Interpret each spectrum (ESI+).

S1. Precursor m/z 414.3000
76.0396 (47.9) "C2H6NO2+"
79.0543 (5.4) "C6H7+"
81.0702 (21.6) "C6H9+"
85.0283 (6.3) "C4H5O2+"
85.0650 (6.7) "C5H9O+"
93.0700 (17.7) "C7H9+"
95.0855 (20.3) "C7H11+"
105.0699 (7.0) "C8H9+"
107.0855 (18.7) "C8H11+"
109.1011 (18.7) "C8H13+"
119.0854 (22.5) "C9H11+"
121.1013 (20.6) "C9H13+"
133.1008 (17.8) "C10H13+"
135.1167 (16.6) "C10H15+"
145.1014 (11.0) "C11H13+"
147.1170 (16.6) "C11H15+"
149.1330 (11.1) "C11H17+"
158.0815 (23.7) "C7H12NO3+"
159.1172 (6.8) "C12H15+"
161.1326 (11.2) "C12H17+"
171.1162 (6.0) "C13H15+"
173.1326 (6.4) "C13H17+"
175.1484 (12.8) "C13H19+"
177.1276 (5.3) "C12H17O+"
187.1484 (5.8) "C14H19+"
189.1639 (5.7) "C14H21+"
201.1634 (26.5) "C15H21+"
203.1795 (5.2) "C15H23+"
213.1637 (6.1) "C16H21+"
215.1796 (24.4) "C16H23+"
217.1957 (5.0) "C16H25+"
227.1796 (5.5) "C17H23+"
243.2105 (10.5) "C18H27+"
321.2572 (43.1) "C24H33+ (loss of C2H7NO3)"
339.2688 (50.4) "C24H35O+ (loss of C2H5NO2)"
414.3007 (100.0) "C26H40NO3+ (precursor)"
Annotation?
Composition C26H40NO3+; not identified further. Likely class: Steroids and steroid derivatives. It comes off at 247 s.

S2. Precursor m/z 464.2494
55.0549 (5.9) "C4H7+"
67.0547 (10.4) "C5H7+"
69.0704 (11.2) "C5H9+"
81.0701 (17.9) "C6H9+"
83.0858 (10.6) "C6H11+"
85.0286 (5.2) "C4H5O2+"
85.0650 (5.5) "C5H9O+"
93.0700 (6.0) "C7H9+"
95.0856 (15.6) "C7H11+"
97.1013 (18.5) "C7H13+"
107.0855 (9.5) "C8H11+"
109.1013 (16.8) "C8H13+"
111.1170 (9.7) "C8H15+"
119.0856 (13.3) "C9H11+"
121.1011 (11.0) "C9H13+"
123.1168 (20.5) "C9H15+"
133.1011 (18.9) "C10H13+"
135.1172 (8.6) "C10H15+"
137.0965 (8.3) "C9H13O+"
141.0185 (5.3) "C6H5O4+"
147.1170 (13.1) "C11H15+"
149.1324 (5.7) "C11H17+"
151.1122 (5.8) "C10H15O+"
161.1330 (7.8) "C12H17+"
165.1637 (11.0) "C12H21+"
189.1639 (92.2) "C14H21+"
190.1673 (5.6)
207.1745 (93.7) "C14H23O+"
208.1781 (7.1)
217.1586 (6.9) "C15H21O+"
225.1849 (19.8) "C14H25O2+"
235.1694 (68.4) "C15H23O2+"
253.1799 (100.0) "C15H25O3+"
254.1827 (5.1)
271.1902 (66.7) "C15H27O4+"
447.3472 (9.7)
What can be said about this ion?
Likely formula C21H34O10 ([M+NH4]+, ion C21H38NO10+). It comes off at 248 s.

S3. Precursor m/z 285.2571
55.0547 (3.4) "C4H7+"
67.0546 (5.7) "C5H7+"
69.0702 (2.9) "C5H9+"
79.0543 (2.7) "C6H7+"
81.0701 (24.4) "C6H9+"
83.0857 (9.1) "C6H11+"
93.0700 (8.3) "C7H9+"
95.0856 (46.6) "C7H11+"
97.1012 (11.2) "C7H13+"
105.0699 (5.1) "C8H9+"
107.0856 (14.1) "C8H11+"
109.1012 (24.4) "C8H13+"
119.0855 (6.1) "C9H11+"
121.1012 (16.3) "C9H13+"
123.1168 (16.7) "C9H15+"
133.1012 (7.7) "C10H13+"
135.1168 (21.7) "C10H15+"
137.1325 (3.7) "C10H17+"
147.1169 (12.1) "C11H15+"
149.1326 (36.4) "C11H17+"
150.1358 (1.8)
161.1326 (16.2) "C12H17+"
163.1482 (11.7) "C12H19+"
175.1482 (35.4) "C13H19+"
176.1519 (2.0)
177.1638 (4.0) "C13H21+"
187.1482 (2.4) "C14H19+ (loss of C7H14)"
189.1638 (33.3) "C14H21+ (loss of C7H12)"
190.1673 (2.1)
201.1638 (5.0) "C15H21+ (loss of C6H12)"
203.1795 (27.9) "C15H23+ (loss of C6H10)"
204.1830 (1.9)
215.1797 (10.3) "C16H23+ (loss of C5H10)"
217.1953 (2.8) "C16H25+ (loss of C5H8)"
229.1952 (9.5) "C17H25+ (loss of C4H8)"
285.2573 (100.0) "C21H33+ (precursor)"
Annotation?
Composition C21H33+; not identified further. It comes off at 248 s.
Ranked candidates: pregnanediol, CC(O)C1CCC2C3CCC4CC(O)CCC4(C)C3CCC12C as [M+H-2H2O]+, p=0.30; C=C1CCC(=CC=C2CCCC3(C)C(C)CCC23)CC1C as [M+H]+, p=0.06; bolasterone m, CC1CC2CC(O)CCC2(C)C2CCC3(C)C(CCC3(C)O)C12 as [M+H-2H2O]+, p=0.03; not listed, p=0.61

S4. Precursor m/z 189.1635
55.0184 (1.6)
55.0548 (3.0) "C4H7+"
67.0546 (3.3) "C5H7+"
69.0702 (4.1) "C5H9+"
72.0811 (3.3)
79.0545 (3.3) "C6H7+"
81.0701 (12.6) "C6H9+"
83.0856 (4.4) "C6H11+"
91.0542 (4.0) "C7H7+ (loss of C7H14)"
93.0701 (12.0) "C7H9+ (loss of C7H12)"
95.0856 (18.6) "C7H11+ (loss of C7H10)"
97.1013 (7.6) "C7H13+ (loss of C7H8)"
100.0758 (5.8)
105.0701 (7.4) "C8H9+ (loss of C6H12)"
107.0856 (23.7) "C8H11+ (loss of C6H10)"
109.1013 (6.4) "C8H13+ (loss of C6H8)"
111.0440 (3.0)
119.0857 (11.9) "C9H11+ (loss of C5H10)"
121.1014 (4.0) "C9H13+ (loss of C5H8)"
125.0961 (5.8)
129.0548 (10.9)
129.0698 (3.5)
130.0653 (17.3)
133.1013 (21.5) "C10H13+ (loss of C4H8)"
143.0856 (1.2)
144.1022 (3.3)
147.1169 (12.7) "C11H15+ (loss of C3H6)"
148.0395 (6.2)
149.0237 (3.8)
153.0914 (1.2)
161.0959 (3.6)
161.1326 (6.5) "C12H17+ (loss of C2H4)"
162.0546 (4.3)
171.1177 (1.3)
172.0763 (1.4)
189.1638 (100.0) "C14H21+ (precursor)"
What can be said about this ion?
Composition C14H21+; not identified further. It comes off at 248 s.

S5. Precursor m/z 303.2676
67.0546 (5.9) "C5H7+"
71.0495 (9.6) "C4H7O+"
79.0543 (3.5)
81.0701 (27.8) "C6H9+"
83.0857 (10.6) "C6H11+"
85.0285 (5.9)
93.0700 (10.4) "C7H9+"
95.0856 (33.6) "C7H11+"
97.1012 (6.9) "C7H13+"
105.0699 (4.5) "C8H9+"
107.0856 (13.7) "C8H11+"
109.1013 (27.6) "C8H13+"
113.0958 (3.6)
119.0855 (7.0) "C9H11+"
121.1012 (22.0) "C9H13+"
123.1169 (15.5) "C9H15+"
133.1011 (8.0) "C10H13+"
135.1168 (37.3) "C10H15+"
137.1328 (7.5) "C10H17+"
147.1168 (12.9) "C11H15+"
149.1326 (35.1) "C11H17+"
151.1484 (3.2)
161.1327 (20.5) "C12H17+"
163.1483 (19.5) "C12H19+"
175.1483 (27.0) "C13H19+"
177.1641 (8.6) "C13H21+"
189.1639 (29.9) "C14H21+"
201.1632 (4.2) "C15H21+"
203.1796 (24.8) "C15H23+"
215.1798 (7.7) "C16H23+ (loss of C5H12O)"
223.1695 (4.7)
229.1954 (6.2) "C17H25+ (loss of C4H10O)"
259.2423 (3.5)
285.2574 (100.0) "C21H33+ (loss of H2O)"
286.2604 (10.2)
303.2671 (12.6) "C21H35O+ (precursor)"
Best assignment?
Composition C21H35O+; not identified further. It comes off at 248 s.
Ranked candidates: pregnanediol, CC(O)C1CCC2C3CCC4CC(O)CCC4(C)C3CCC12C as [M+H-H2O]+, p=0.11; 5alpha-Pregnan-20-one, CC(=O)C1CCC2C3CCC4CCCCC4(C)C3CCC12C as [M+H]+, p=0.08; CC12CCCCC1=CCC1C2CCC2(C)C(CCO)CCC12 as [M+H]+, p=0.06; 3beta-Hydroxypregn-5-ene, CCC1CCC2C3CC=C4CC(O)CCC4(C)C3CCC12C as [M+H]+, p=0.04; not listed, p=0.71

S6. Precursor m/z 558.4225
57.0340 (6.2) "C3H5O+"
59.0497 (100.0) "C3H7O+"
99.0805 (1.9)
101.0964 (1.5)
115.0755 (3.4)
117.0911 (39.5) "C6H13O2+"
175.1331 (15.3) "C9H19O3+"
233.1751 (4.8) "C12H25O4+"
447.3474 (3.3)
Annotation?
[M+NH4]+ of C27H56O10: PPG (9), CC(O)COC(C)COC(C)COC(C)COC(C)COC(C)COC(C)COC(C)COC(C)CO. Likely class: Organooxygen compounds. It comes off at 249 s.
Ranked candidates for C27H56O10 [M+NH4]+: PPG (9), CC(O)COC(C)COC(C)COC(C)COC(C)COC(C)COC(C)COC(C)COC(C)CO, p=0.97; not listed, p=0.03

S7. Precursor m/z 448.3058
76.0395 (7.4) "C2H6NO2+"
81.0701 (6.4) "C6H9+"
95.0856 (6.2) "C7H11+"
107.0856 (7.5) "C8H11+"
109.1013 (6.9) "C8H13+"
119.0855 (5.2) "C9H11+"
121.1012 (5.6) "C9H13+"
133.1013 (4.8) "C10H13+"
135.1169 (4.4) "C10H15+"
145.1012 (45.4) "C11H13+"
147.1169 (8.1) "C11H15+"
149.1326 (18.6) "C11H17+"
159.1170 (7.0) "C12H15+"
161.1326 (6.0) "C12H17+"
163.1481 (5.1) "C12H19+"
185.1326 (4.4) "C14H17+"
199.1482 (11.1) "C15H19+"
201.1638 (9.7) "C15H21+"
209.1327 (3.9)
213.1639 (10.0) "C16H21+"
215.1797 (11.5) "C16H23+"
227.1437 (5.1) "C16H19O+"
227.1794 (6.6) "C17H23+"
245.1536 (7.5) "C16H21O2+"
255.1743 (5.2) "C18H23O+"
259.1693 (3.9)
309.2572 (100.0) "C23H33+"
310.2605 (8.8)
319.2417 (11.5) "C24H31+"
337.2524 (29.2) "C24H33O+"
355.2635 (55.6) "C24H35O2+ (loss of C2H7NO3)"
356.2668 (4.6)
373.2739 (15.9) "C24H37O3+ (loss of C2H5NO2)"
412.2855 (8.1) "C26H38NO3+ (loss of 2 H2O)"
430.2955 (20.8) "C26H40NO4+ (loss of H2O)"
448.3059 (35.4) "C26H42NO5+ (precursor)"
What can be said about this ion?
Composition C26H42NO5+; not identified further. Likely class: Steroids and steroid derivatives. It comes off at 249 s.

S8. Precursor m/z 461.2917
81.0701 (16.2) "C6H9+"
93.0700 (6.7) "C7H9+"
95.0857 (18.4) "C7H11+"
105.0699 (9.4) "C8H9+"
107.0856 (10.8) "C8H11+"
109.1012 (10.4) "C8H13+"
119.0856 (7.8) "C9H11+"
121.1012 (10.6) "C9H13+"
123.1172 (4.8) "C9H15+"
131.0856 (4.9) "C10H11+"
133.1012 (14.8) "C10H13+"
135.1169 (14.6) "C10H15+"
145.1015 (10.2) "C11H13+"
147.1168 (9.2) "C11H15+"
149.1328 (9.2) "C11H17+"
151.1482 (6.0) "C11H19+"
159.1169 (10.0) "C12H15+"
161.1326 (7.4) "C12H17+"
163.1485 (5.1) "C12H19+"
173.1326 (6.0) "C13H17+"
175.1481 (8.4) "C13H19+"
177.1640 (7.8) "C13H21+"
187.1483 (23.0) "C14H19+"
189.1638 (8.9) "C14H21+"
191.1794 (4.6) "C14H23+"
201.1637 (10.4) "C15H21+"
203.1797 (9.6) "C15H23+"
215.1796 (11.7) "C16H23+"
229.1948 (6.1) "C17H25+"
243.2108 (3.5)
283.2415 (6.4) "C21H31+"
285.2574 (100.0) "C21H33+"
286.2607 (11.4)
303.2686 (4.7) "C21H35O+"
443.2795 (3.7)
461.2939 (14.2) "C27H41O6+ (precursor)"
What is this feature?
Composition C27H41O6+; not identified further. Likely class: Steroids and steroid derivatives. It comes off at 249 s.
Ranked candidates for C27H44O8 [M+H-2H2O]+: Pregnanediol glucuronide, CC(O)C1CCC2C3CCC4CC(OC5OC(C(=O)O)C(O)C(O)C5O)CCC4(C)C3CCC12C, p=0.27; not listed, p=0.73

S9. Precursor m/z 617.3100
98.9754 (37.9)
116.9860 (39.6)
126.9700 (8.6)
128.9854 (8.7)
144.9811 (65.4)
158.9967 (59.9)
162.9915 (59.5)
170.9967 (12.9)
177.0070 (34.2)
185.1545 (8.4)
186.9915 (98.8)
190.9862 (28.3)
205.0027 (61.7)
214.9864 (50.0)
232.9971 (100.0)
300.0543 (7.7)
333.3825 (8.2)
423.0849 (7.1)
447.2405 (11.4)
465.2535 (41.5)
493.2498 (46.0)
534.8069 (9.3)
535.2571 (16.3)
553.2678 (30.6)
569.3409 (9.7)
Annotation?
No annotation. It comes off at 251 s.

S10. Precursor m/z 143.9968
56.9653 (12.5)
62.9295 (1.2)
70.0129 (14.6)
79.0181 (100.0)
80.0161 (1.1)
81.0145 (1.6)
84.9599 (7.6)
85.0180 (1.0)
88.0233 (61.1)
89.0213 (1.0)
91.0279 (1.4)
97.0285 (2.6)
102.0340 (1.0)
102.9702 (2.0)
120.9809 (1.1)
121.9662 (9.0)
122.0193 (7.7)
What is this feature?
No confident match or formula. It comes off at 252 s.

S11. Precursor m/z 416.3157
76.0396 (100.0) "C2H6NO2+"
81.0702 (12.7) "C6H9+"
85.0650 (19.9) "C5H9O+"
93.0699 (7.2) "C7H9+"
95.0856 (11.5) "C7H11+"
105.0699 (6.7) "C8H9+"
107.0856 (10.0) "C8H11+"
109.1011 (9.1) "C8H13+"
119.0860 (5.3) "C9H11+"
121.1013 (7.9) "C9H13+"
123.1169 (3.8)
131.0851 (4.4) "C10H11+"
133.1011 (7.0) "C10H13+"
135.1168 (11.7) "C10H15+"
145.1016 (5.5) "C11H13+"
147.1166 (9.6) "C11H15+"
149.1326 (9.0) "C11H17+"
159.1170 (8.5) "C12H15+"
161.1324 (9.3) "C12H17+"
163.1484 (3.6)
173.1329 (5.4) "C13H17+"
175.1493 (4.8) "C13H19+"
177.1278 (4.0) "C12H17O+"
187.1487 (7.8) "C14H19+"
189.1636 (7.1) "C14H21+"
199.1480 (3.9)
201.1640 (6.4) "C15H21+"
213.1638 (11.3) "C16H21+"
215.1795 (8.6) "C16H23+"
227.1792 (6.1) "C17H23+"
229.1953 (6.2) "C17H25+"
241.1958 (5.3) "C18H25+"
323.2731 (40.6) "C24H35+ (loss of C2H7NO3)"
324.2771 (4.1)
341.2846 (22.9) "C24H37O+ (loss of C2H5NO2)"
416.3167 (28.6) "C26H42NO3+ (precursor)"
What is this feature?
Composition C26H42NO3+; not identified further. Likely class: Steroids and steroid derivatives. It comes off at 253 s.

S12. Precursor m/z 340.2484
55.0549 (1.2)
57.0340 (1.1)
58.0657 (55.4) "C3H8N+"
59.0735 (86.0)
60.0813 (9.5) "C3H10N+"
67.0546 (2.1)
69.0702 (2.4)
81.0701 (8.8) "C6H9+"
83.0858 (1.2)
85.0286 (100.0) "C4H5O2+"
86.0320 (2.1)
93.0700 (1.7)
95.0493 (1.7)
95.0856 (14.1) "C7H11+"
97.0650 (1.1)
105.0699 (1.2)
109.0647 (1.9)
109.1013 (4.5) "C8H13+"
119.0855 (1.8)
121.1011 (2.1)
133.1012 (1.3)
135.1167 (2.0)
137.1325 (3.3)
144.1020 (6.4) "C7H14NO2+"
151.1483 (3.8)
161.1326 (2.3)
169.0498 (1.6)
179.1433 (6.0) "C12H19O+"
197.0807 (2.6)
197.1536 (4.1) "C12H21O2+"
281.1744 (9.3) "C16H25O4+ (loss of C3H9N)"
340.2486 (55.2) "C19H34NO4+ (precursor)"
What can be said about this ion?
CAR 12:2, C19H33NO4, [M+H]+; acylcarnitine by its class-specific fragments. It comes off at 256 s.

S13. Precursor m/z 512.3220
81.0701 (4.5) "C6H9+"
85.0650 (2.0)
95.0855 (5.6) "C7H11+"
107.0855 (2.3)
109.1012 (4.2) "C8H13+"
119.0855 (2.1)
121.1012 (4.3) "C9H13+"
123.1170 (1.8)
133.1013 (2.2)
135.1169 (7.6) "C10H15+"
141.0182 (23.8) "C6H5O4+"
145.1012 (2.6)
147.1169 (7.8) "C11H15+"
149.1325 (5.2) "C11H17+"
159.0290 (3.1)
159.1171 (4.3) "C12H15+"
161.1325 (5.5) "C12H17+"
163.1481 (3.5)
165.1277 (2.5)
173.1325 (6.3) "C13H17+"
175.1483 (5.1) "C13H19+"
187.1481 (5.6) "C14H19+"
189.1640 (3.2)
201.1637 (7.5) "C15H21+"
213.1637 (2.1)
227.1797 (8.7) "C17H23+"
231.2109 (2.0)
255.2104 (2.7)
257.2263 (12.4) "C19H29+"
283.2417 (100.0) "C21H31+"
284.2449 (8.3)
301.2521 (96.7) "C21H33O+"
302.2555 (9.2)
319.2629 (21.0) "C21H35O2+"
320.2666 (2.4)
447.3485 (2.4)
Best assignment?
Likely formula C27H42O8 ([M+NH4]+, ion C27H46NO8+). Likely class: Steroids and steroid derivatives. It comes off at 258 s.
Ranked candidates for C27H42O8 [M+NH4]+: CC(=O)C1CCC2C3CCC4CC(OC5OC(C(=O)O)C(O)C(O)C5O)CCC4(C)C3CCC12C (in silico), p=0.19; not listed, p=0.81

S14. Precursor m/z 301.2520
67.0546 (4.2) "C5H7+"
81.0701 (14.1) "C6H9+"
83.0857 (6.5) "C6H11+"
85.0649 (4.7) "C5H9O+"
93.0699 (6.7) "C7H9+"
95.0856 (15.2) "C7H11+"
105.0699 (5.7) "C8H9+"
107.0855 (10.9) "C8H11+"
109.1012 (13.1) "C8H13+"
119.0856 (7.1) "C9H11+"
121.1012 (11.4) "C9H13+"
123.1168 (5.6) "C9H15+"
133.1012 (8.2) "C10H13+"
135.1168 (18.5) "C10H15+"
145.1013 (7.8) "C11H13+"
147.1169 (16.8) "C11H15+"
149.1327 (13.4) "C11H17+"
159.1170 (9.5) "C12H15+"
161.1326 (13.5) "C12H17+"
163.1483 (9.2) "C12H19+"
165.0912 (5.5)
165.1275 (3.9)
173.1325 (13.9) "C13H17+"
175.1482 (9.8) "C13H19+"
187.1481 (11.5) "C14H19+"
189.1639 (7.0) "C14H21+"
201.1637 (12.4) "C15H21+"
205.1590 (3.7)
213.1639 (4.2) "C16H21+ (loss of C5H12O)"
227.1796 (11.8) "C17H23+ (loss of C4H10O)"
241.1952 (4.2) "C18H25+ (loss of C3H8O)"
243.2113 (4.6) "C18H27+ (loss of C3H6O)"
257.2262 (5.3) "C19H29+ (loss of C2H4O)"
283.2416 (100.0) "C21H31+ (loss of H2O)"
284.2449 (8.8)
301.2520 (74.2) "C21H33O+ (precursor)"
What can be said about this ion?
Composition C21H33O+; not identified further. Likely class: Steroids and steroid derivatives. Possibly an in-source product of S13. It comes off at 258 s.

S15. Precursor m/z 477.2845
81.0701 (9.3) "C6H9+"
83.0858 (3.7)
93.0702 (4.6) "C7H9+"
95.0856 (11.2) "C7H11+"
105.0701 (2.9)
107.0855 (6.7) "C8H11+"
109.1013 (6.5) "C8H13+"
119.0854 (5.2) "C9H11+"
121.1013 (8.2) "C9H13+"
123.1171 (2.9)
133.1014 (3.9)
135.1169 (17.7) "C10H15+"
140.0688 (4.4)
145.1012 (4.9) "C11H13+"
147.1170 (15.1) "C11H15+"
149.1326 (11.2) "C11H17+"
159.1171 (6.0) "C12H15+"
161.1328 (10.3) "C12H17+"
163.1482 (5.8) "C12H19+"
173.1326 (11.0) "C13H17+"
175.1482 (9.9) "C13H19+"
187.1486 (9.8) "C14H19+"
189.1641 (6.7) "C14H21+"
191.1435 (2.9)
201.1640 (14.2) "C15H21+"
213.1646 (4.7) "C16H21+"
227.1798 (9.1) "C17H23+"
231.2112 (4.3) "C17H27+"
241.1956 (3.0)
255.2115 (3.2)
257.2264 (25.5) "C19H29+"
283.2419 (100.0) "C21H31+"
284.2452 (5.7)
301.1779 (7.7)
301.2523 (51.4) "C21H33O+"
302.2542 (4.2)
Best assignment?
Ion formula probably C27H41O7+. Likely class: Steroids and steroid derivatives. It comes off at 258 s.

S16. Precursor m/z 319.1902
55.0548 (3.0)
81.0701 (4.8) "C6H9+"
83.0859 (2.9)
93.0700 (5.8) "C7H9+"
95.0856 (5.7) "C7H11+"
97.1012 (4.3) "C7H13+"
107.0856 (4.9) "C8H11+"
109.1014 (5.8) "C8H13+"
121.1012 (5.7) "C9H13+"
125.0963 (6.1) "C8H13O+"
135.1169 (6.2) "C10H15+"
137.0959 (4.0) "C9H13O+"
147.1168 (4.9) "C11H15+"
149.0964 (12.5) "C10H13O+"
161.1329 (3.9)
165.0912 (100.0) "C10H13O2+"
166.0945 (4.7)
173.1332 (2.9)
175.1120 (3.5)
175.1484 (3.1)
177.0910 (8.0) "C11H13O2+"
189.0911 (8.0) "C12H13O2+"
191.1063 (4.9) "C12H15O2+"
199.1113 (3.0)
201.1641 (3.5)
203.1066 (26.3) "C13H15O2+"
205.1226 (4.9) "C13H17O2+"
255.1748 (3.9)
257.2256 (3.8)
273.1505 (3.9)
273.1838 (4.0) "C18H25O2+ (loss of CH2O2)"
283.1693 (22.2) "C19H23O2+ (loss of 2 H2O)"
283.2414 (17.1)
301.1794 (25.1) "C19H25O3+ (loss of H2O)"
301.2516 (7.6)
319.1909 (9.7) "C19H27O4+ (precursor)"
Which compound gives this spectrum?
Composition C19H27O4+; not identified further. It comes off at 259 s.

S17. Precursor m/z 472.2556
57.0705 (10.1) "C4H9+"
73.9444 (1.6)
81.0703 (2.1)
85.0286 (2.5)
107.0492 (78.1) "C7H7O+"
121.0644 (2.3)
124.1685 (1.8)
141.0186 (3.1)
149.0599 (100.0) "C9H9O2+"
159.0293 (2.6)
167.0704 (98.4) "C9H11O3+"
168.0739 (2.4)
180.1023 (2.3)
219.1755 (3.0)
223.1329 (3.7)
252.2470 (2.0)
252.2755 (1.8)
296.2215 (11.8) "C17H30NO3+"
330.3514 (2.0)
447.3468 (3.7)
Identity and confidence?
Likely formula C23H34O9 ([M+NH4]+, ion C23H38NO9+). It comes off at 260 s.
Ranked candidates for C23H34O9 [M+NH4]+: CC(C)(C)c1cc(CCC(=O)OC2OC(C(=O)O)C(O)C(O)C2O)cc(C(C)(C)C)c1O (in silico), p=0.19; not listed, p=0.81

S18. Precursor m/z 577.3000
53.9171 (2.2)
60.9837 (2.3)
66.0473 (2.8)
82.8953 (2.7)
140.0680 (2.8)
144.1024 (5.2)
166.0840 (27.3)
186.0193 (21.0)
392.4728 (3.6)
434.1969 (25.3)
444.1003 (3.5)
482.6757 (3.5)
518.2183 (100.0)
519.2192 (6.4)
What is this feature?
No confident match or formula. It comes off at 262 s.

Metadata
Organism or sample type: Homo sapiens
Instrument: Q Exactive
Preparation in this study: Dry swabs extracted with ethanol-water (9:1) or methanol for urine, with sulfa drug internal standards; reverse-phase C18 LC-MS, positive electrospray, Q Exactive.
This injection: material: urine; clinical group: healthy; extract: methanol; method: C18 positive ESI, Q Exactive
Title: Amerindians UrbanizationGradient
MassIVE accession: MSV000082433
